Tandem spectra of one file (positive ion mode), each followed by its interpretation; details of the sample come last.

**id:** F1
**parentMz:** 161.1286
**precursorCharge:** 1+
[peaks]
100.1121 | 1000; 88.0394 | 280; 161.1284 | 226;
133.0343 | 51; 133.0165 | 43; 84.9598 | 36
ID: Ion formula C7H17N2O2+; adduct and structure open. It comes off at 0.3 min.
Peaks:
  88.0394 C3H6NO2+
  100.1121 C6H14N+
  161.1284 precursor

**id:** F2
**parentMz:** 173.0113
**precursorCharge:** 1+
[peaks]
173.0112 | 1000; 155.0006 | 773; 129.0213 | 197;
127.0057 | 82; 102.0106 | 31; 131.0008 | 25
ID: Ion C6H6ClN2O2+, likely [M+H]+ of C6H5ClN2O2; structure open. It comes off at 1.6 min.
Peaks:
  102.0106 C4H5ClN+
  127.0057 C5H4ClN2+
  129.0213 C5H6ClN2+
  155.0006 C6H4ClN2O+
  173.0112 precursor
Ranked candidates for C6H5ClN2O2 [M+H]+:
  0.10 O=C(O)C=Cc1nc[nH]c1Cl (in silico)
  0.90 none of these

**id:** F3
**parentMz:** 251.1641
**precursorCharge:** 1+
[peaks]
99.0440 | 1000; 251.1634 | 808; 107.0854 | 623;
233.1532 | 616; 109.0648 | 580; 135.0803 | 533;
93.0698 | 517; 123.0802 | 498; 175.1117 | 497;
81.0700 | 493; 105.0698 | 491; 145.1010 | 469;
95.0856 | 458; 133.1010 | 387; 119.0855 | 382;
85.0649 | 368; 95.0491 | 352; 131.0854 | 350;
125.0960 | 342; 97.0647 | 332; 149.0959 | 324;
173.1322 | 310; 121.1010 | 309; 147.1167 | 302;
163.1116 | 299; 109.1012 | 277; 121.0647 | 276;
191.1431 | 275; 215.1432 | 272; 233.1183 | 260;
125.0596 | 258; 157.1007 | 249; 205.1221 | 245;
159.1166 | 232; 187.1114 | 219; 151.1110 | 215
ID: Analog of 8-[3-oxo-2-[(E)-pent-2-enyl]cyclopenten-1-yl]octanoic acid (CCC=CCC1=C(CCCCCCCC(=O)O)CCC1=O); mass difference -42.0470, -C3H6. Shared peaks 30, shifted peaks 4. Ion C15H23O3+, neutral C15H22O3. Treat the relationship as a lead only. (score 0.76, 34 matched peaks). It comes off at 3.6 min.
Peaks:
  81.0700 C6H9+
  93.0698 C7H9+
  95.0491 C6H7O+
  95.0856 C7H11+
  97.0647 C6H9O+
  105.0698 C8H9+
  107.0854 C8H11+
  109.0648 C7H9O+
  109.1012 C8H13+
  119.0855 C9H11+
  121.0647 C8H9O+
  121.1010 C9H13+
  123.0802 C8H11O+
  131.0854 C10H11+
  133.1010 C10H13+
  135.0803 C9H11O+
  145.1010 C11H13+
  147.1167 C11H15+
  149.0959 C10H13O+
  157.1007 C12H13+
  159.1166 C12H15+
  163.1116 C11H15O+
  173.1322 C13H17+
  175.1117 C12H15O+
  191.1431 C13H19O+
  215.1432 C15H19O+
  233.1532 C15H21O2+
  251.1634 precursor

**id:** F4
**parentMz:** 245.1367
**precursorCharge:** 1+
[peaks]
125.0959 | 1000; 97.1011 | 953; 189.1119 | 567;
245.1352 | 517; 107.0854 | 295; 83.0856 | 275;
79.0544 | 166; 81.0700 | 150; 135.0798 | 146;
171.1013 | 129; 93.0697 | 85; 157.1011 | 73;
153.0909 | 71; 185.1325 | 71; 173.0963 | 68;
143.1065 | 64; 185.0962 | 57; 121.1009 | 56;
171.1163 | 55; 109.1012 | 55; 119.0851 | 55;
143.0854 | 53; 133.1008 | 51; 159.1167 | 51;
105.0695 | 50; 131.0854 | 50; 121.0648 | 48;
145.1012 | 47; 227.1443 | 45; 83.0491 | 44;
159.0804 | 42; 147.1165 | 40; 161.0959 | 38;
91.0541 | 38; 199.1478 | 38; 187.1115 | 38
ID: Ion formula C10H22NaO5+; adduct and structure open. Possibly formed in the source. It comes off at 3.7 min.
Peaks:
  79.0544 C6H7+
  81.0700 C6H9+
  83.0491 C5H7O+
  83.0856 C6H11+
  93.0697 C7H9+
  97.1011 C7H13+
  105.0695 C8H9+
  107.0854 C8H11+
  109.1012 C8H13+
  119.0851 C9H11+
  121.0648 C8H9O+
  121.1009 C9H13+
  125.0959 C8H13O+
  131.0854 C10H11+
  133.1008 C10H13+
  135.0798 C9H11O+
  143.1065 C8H15O2+
  153.0909 C9H13O2+
  171.1013 C9H15O3+
  189.1119 C9H17O4+
  245.1352 precursor

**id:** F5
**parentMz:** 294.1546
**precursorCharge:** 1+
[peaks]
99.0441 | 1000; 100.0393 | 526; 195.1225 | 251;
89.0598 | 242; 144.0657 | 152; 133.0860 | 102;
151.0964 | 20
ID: Ion formula C12H24NO7+; adduct and structure open. Likely class: Carboxylic acids and derivatives. It comes off at 1.4 min.
Peaks:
  89.0598 C4H9O2+
  99.0441 C5H7O2+
  100.0393 C4H6NO2+
  133.0860 C6H13O3+
  144.0657 C6H10NO3+
  195.1225 C8H19O5+

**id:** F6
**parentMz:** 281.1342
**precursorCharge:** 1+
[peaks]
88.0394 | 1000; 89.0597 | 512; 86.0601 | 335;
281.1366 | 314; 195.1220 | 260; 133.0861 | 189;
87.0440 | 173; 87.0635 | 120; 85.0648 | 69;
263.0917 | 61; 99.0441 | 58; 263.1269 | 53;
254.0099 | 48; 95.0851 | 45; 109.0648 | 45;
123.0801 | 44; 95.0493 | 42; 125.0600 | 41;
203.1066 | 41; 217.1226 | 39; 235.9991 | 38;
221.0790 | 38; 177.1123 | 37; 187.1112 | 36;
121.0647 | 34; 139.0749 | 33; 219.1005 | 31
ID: Ion formula C10H21N2O7+; adduct and structure open. Likely class: Carboxylic acids and derivatives. It comes off at 1.2 min.
Peaks:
  85.0648 C5H9O+
  86.0601 C4H8NO+
  87.0440 C4H7O2+
  88.0394 C3H6NO2+
  89.0597 C4H9O2+
  95.0493 C6H7O+
  95.0851 C7H11+
  99.0441 C5H7O2+
  109.0648 C7H9O+
  123.0801 C8H11O+
  125.0600 C7H9O2+
  133.0861 C6H13O3+
  195.1220 C8H19O5+
  281.1366 precursor

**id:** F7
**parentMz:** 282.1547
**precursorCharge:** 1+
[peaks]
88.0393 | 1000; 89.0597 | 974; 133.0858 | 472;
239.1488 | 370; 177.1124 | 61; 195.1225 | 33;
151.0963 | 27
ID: Ion formula C11H24NO7+; adduct and structure open. Likely class: Carboxylic acids and derivatives. It comes off at 1.5 min.
Peaks:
  88.0393 C3H6NO2+
  89.0597 C4H9O2+
  133.0858 C6H13O3+
  177.1124 C8H17O4+
  239.1488 C10H23O6+

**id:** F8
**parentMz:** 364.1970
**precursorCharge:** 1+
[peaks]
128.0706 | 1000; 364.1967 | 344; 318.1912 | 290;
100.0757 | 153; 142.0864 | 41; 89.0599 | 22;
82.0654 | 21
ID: The ion is best explained as C16H30NO8+. It comes off at 0.6 min.
Peaks:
  100.0757 C5H10NO+
  128.0706 C6H10NO2+
  142.0864 C7H12NO2+
  318.1912 C15H28NO6+
  364.1967 precursor

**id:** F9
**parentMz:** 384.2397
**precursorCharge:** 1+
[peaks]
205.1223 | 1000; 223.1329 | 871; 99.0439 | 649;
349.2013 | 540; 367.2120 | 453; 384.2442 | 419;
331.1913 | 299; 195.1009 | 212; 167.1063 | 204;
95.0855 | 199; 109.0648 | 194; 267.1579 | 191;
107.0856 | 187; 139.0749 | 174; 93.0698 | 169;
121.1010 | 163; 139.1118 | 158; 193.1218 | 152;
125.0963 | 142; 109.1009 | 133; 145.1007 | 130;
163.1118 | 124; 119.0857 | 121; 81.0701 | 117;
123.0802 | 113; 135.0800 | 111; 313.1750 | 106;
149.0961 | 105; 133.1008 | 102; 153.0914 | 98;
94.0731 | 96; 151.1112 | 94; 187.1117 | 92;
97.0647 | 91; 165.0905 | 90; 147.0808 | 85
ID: Ion C20H34NO6+, likely [M+NH4]+ of C20H30O6; structure open. It comes off at 4.4 min.
Peaks:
  81.0701 C6H9+
  93.0698 C7H9+
  95.0855 C7H11+
  97.0647 C6H9O+
  99.0439 C5H7O2+
  107.0856 C8H11+
  109.0648 C7H9O+
  109.1009 C8H13+
  119.0857 C9H11+
  121.1010 C9H13+
  123.0802 C8H11O+
  125.0963 C8H13O+
  133.1008 C10H13+
  135.0800 C9H11O+
  139.0749 C8H11O2+
  139.1118 C9H15O+
  145.1007 C11H13+
  147.0808 C10H11O+
  149.0961 C10H13O+
  151.1112 C10H15O+
  153.0914 C9H13O2+
  163.1118 C11H15O+
  165.0905 C10H13O2+
  167.1063 C10H15O2+
  187.1117 C13H15O+
  193.1218 C12H17O2+
  195.1009 C11H15O3+
  205.1223 C13H17O2+
  223.1329 C13H19O3+
  267.1579 C15H23O4+
  331.1913 C20H27O4+
  349.2013 C20H29O5+
  367.2120 C20H31O6+

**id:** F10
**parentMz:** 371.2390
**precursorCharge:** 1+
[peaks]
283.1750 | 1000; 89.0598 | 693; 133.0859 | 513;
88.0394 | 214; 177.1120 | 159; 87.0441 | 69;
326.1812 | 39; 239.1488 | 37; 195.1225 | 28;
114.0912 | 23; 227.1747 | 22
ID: Ion C15H35N2O8+, likely [M+NH4]+ of C15H31NO8; structure open. It comes off at 2.2 min.
Peaks:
  87.0441 C4H7O2+
  88.0394 C3H6NO2+
  89.0598 C4H9O2+
  133.0859 C6H13O3+
  177.1120 C8H17O4+
  283.1750 C12H27O7+
Ranked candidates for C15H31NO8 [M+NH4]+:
  0.07 CC(N)C(=O)OCCOCCOCCOCCOCCOCCO (in silico)
  0.06 CCNC(=O)OCCOCCOCCOCCOCCOCCO (in silico)
  0.87 none of these

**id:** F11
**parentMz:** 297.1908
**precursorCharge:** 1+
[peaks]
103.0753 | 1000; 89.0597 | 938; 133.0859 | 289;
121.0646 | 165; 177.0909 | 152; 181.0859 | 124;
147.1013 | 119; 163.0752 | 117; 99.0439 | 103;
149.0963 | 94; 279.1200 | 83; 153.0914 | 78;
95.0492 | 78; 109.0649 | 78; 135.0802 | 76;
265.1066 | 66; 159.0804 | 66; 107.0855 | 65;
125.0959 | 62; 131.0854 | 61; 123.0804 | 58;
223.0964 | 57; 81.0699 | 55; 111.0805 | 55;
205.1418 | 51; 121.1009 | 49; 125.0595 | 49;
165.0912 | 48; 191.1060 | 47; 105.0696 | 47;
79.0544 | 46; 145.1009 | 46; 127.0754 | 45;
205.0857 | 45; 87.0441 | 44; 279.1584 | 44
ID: Ion C13H29O7+, likely [M+H]+ of C13H28O7; structure open. It comes off at 2.4 min.
Peaks:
  79.0544 C6H7+
  81.0699 C6H9+
  87.0441 C4H7O2+
  89.0597 C4H9O2+
  95.0492 C6H7O+
  99.0439 C5H7O2+
  103.0753 C5H11O2+
  105.0696 C8H9+
  107.0855 C8H11+
  109.0649 C7H9O+
  111.0805 C7H11O+
  121.0646 C8H9O+
  121.1009 C9H13+
  123.0804 C8H11O+
  125.0595 C7H9O2+
  125.0959 C8H13O+
  127.0754 C7H11O2+
  131.0854 C10H11+
  133.0859 C6H13O3+
  135.0802 C9H11O+
  145.1009 C11H13+
  147.1013 C7H15O3+
  149.0963 C10H13O+
  153.0914 C9H13O2+
  159.0804 C11H11O+
  163.0752 C10H11O2+
  165.0912 C10H13O2+
  181.0859 C10H13O3+
Ranked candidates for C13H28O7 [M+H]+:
  0.46 hexaethylene glycol monomethyl ether, COCCOCCOCCOCCOCCOCCO
  0.54 none of these

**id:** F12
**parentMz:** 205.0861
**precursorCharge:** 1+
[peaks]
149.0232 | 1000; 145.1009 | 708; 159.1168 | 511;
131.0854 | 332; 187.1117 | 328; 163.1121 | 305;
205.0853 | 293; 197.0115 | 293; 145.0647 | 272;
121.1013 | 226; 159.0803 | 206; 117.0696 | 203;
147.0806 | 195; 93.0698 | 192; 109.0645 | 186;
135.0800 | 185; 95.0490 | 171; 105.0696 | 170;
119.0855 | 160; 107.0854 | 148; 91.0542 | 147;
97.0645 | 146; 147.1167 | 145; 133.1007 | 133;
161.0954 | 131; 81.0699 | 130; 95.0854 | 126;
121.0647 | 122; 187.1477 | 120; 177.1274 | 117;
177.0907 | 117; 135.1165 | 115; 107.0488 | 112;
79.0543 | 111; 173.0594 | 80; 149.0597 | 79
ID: Ion formula C12H13O3+; adduct and structure open. It comes off at 4.3 min.
Peaks:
  79.0543 C6H7+
  81.0699 C6H9+
  91.0542 C7H7+
  93.0698 C7H9+
  95.0490 C6H7O+
  97.0645 C6H9O+
  105.0696 C8H9+
  107.0488 C7H7O+
  107.0854 C8H11+
  109.0645 C7H9O+
  117.0696 C9H9+
  119.0855 C9H11+
  121.0647 C8H9O+
  121.1013 C9H13+
  131.0854 C10H11+
  133.1007 C10H13+
  135.0800 C9H11O+
  145.0647 C10H9O+
  147.0806 C10H11O+
  149.0232 C8H5O3+
  149.0597 C9H9O2+
  159.0803 C11H11O+
  161.0954 C11H13O+
  173.0594 C11H9O2+
  177.0907 C11H13O2+
  205.0853 precursor

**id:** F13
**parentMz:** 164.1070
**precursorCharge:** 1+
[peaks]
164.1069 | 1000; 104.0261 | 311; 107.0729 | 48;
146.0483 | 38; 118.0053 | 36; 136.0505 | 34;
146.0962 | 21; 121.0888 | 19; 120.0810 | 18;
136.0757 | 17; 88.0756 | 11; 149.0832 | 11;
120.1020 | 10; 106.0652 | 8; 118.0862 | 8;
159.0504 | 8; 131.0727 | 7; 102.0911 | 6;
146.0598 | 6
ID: Ion C10H14NO+, likely [M+H]+ of C10H13NO; structure open. It comes off at 0.5 min.
Peaks:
  104.0261 C7H4O+•
  107.0729 C7H9N+•
  120.0810 C8H10N+
  136.0757 C8H10NO+
  146.0962 C10H12N+
  164.1069 precursor
Ranked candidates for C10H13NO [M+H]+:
  0.10 5-acetyl-6-methyl-2,3-dihydro-1H-pyrrolizine, CC(=O)c1c(C)cc2n1CCC2
  0.04 C=C(O)CNc1cccc(C)c1 (in silico)
  0.03 CCc1ccc(C2OC2C)nc1 (in silico)
  0.83 none of these

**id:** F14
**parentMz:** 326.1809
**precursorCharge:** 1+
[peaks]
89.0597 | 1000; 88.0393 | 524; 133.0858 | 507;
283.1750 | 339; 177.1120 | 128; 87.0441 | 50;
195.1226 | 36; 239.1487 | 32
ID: Ion formula C13H28NO8+; adduct and structure open. It comes off at 2.1 min.
Peaks:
  87.0441 C4H7O2+
  88.0393 C3H6NO2+
  89.0597 C4H9O2+
  133.0858 C6H13O3+
  177.1120 C8H17O4+
  283.1750 C12H27O7+

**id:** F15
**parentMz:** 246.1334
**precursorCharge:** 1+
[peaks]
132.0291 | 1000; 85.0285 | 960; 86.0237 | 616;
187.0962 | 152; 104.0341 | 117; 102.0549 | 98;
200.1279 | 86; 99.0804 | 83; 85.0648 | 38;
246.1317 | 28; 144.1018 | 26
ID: Fragments are those of a acylcarnitine. Mass fits CAR 4:1;O, C11H19NO5, as [M+H]+. Only the carbons, unsaturation and extra oxygens of the chain are known. It comes off at 1.8 min.
Peaks:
  85.0285 C4H5O2+
  86.0237 C3H4NO2+
  99.0804 C6H11O+
  102.0549 C4H8NO2+
  104.0341 C3H6NO3+
  132.0291 C4H6NO4+
  187.0962 C9H15O4+
  200.1279 C10H18NO3+
  246.1317 precursor

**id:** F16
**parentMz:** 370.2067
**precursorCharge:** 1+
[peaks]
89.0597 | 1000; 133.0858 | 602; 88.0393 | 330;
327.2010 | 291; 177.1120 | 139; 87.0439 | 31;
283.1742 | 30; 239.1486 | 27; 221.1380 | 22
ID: Ion formula probably C15H32NO9+. It comes off at 2.4 min.
Peaks:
  88.0393 C3H6NO2+
  89.0597 C4H9O2+
  133.0858 C6H13O3+
  177.1120 C8H17O4+
  327.2010 C14H31O8+

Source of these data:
Species named by the depositors: Homo sapiens
Acquired on: Q Exactive
Preparation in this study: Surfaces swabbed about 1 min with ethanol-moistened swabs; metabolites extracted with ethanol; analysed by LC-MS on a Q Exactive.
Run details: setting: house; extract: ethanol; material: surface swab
Study: Homechem LCMS data
